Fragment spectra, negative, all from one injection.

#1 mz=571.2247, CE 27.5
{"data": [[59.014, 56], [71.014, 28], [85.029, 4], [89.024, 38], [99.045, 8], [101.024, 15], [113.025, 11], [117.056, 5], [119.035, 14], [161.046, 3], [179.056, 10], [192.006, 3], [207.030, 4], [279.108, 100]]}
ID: Level 4: C23H39O16-.
Peaks:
m/z 59.014 C2H3O2-
m/z 71.014 C3H3O2-
m/z 89.024 C3H5O3-
m/z 99.045 C5H7O2-
m/z 101.024 C4H5O3-
m/z 113.025 C5H5O3-
m/z 117.056 C5H9O3-
m/z 119.035 C4H7O4-
m/z 179.056 C6H11O6-
m/z 279.108 C11H19O8-

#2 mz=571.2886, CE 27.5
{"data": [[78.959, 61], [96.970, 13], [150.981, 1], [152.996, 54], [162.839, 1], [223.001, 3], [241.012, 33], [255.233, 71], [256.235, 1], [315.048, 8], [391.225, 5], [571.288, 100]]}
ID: lysophosphatidylinositol; LPI 16:0; C25H49O12P; [M-H]-.
Peaks:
m/z 78.959 O3P-
m/z 96.970 H2O4P-
m/z 152.996 C3H6O5P-
m/z 241.012 C6H10O8P-
m/z 255.233 C16H31O2-
m/z 315.048 C9H16O10P-
m/z 391.225 C19H36O6P-
m/z 571.288 C25H48O12P- (precursor)

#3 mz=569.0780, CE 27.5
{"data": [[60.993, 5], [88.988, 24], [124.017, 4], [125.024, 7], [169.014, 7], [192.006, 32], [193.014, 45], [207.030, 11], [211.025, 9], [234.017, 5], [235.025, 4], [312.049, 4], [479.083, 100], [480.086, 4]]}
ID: Best formula C23H22O17 as [M-H]-; not identified further.
Peaks:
m/z 60.993 CHO3-
m/z 88.988 C2HO4-
m/z 125.024 C6H5O3-
m/z 169.014 C7H5O5-
m/z 193.014 C9H5O5-
m/z 207.030 C10H7O5-
m/z 211.025 C9H7O6-
m/z 479.083 C21H19O13- loss of C2H2O4

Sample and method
Species named by the depositors: Bergenia purpurascens
Mass spectrometer: Q Exactive
Title: Reference metabolome of Bergenia purpurascens, several tissues, redundant spectra removed
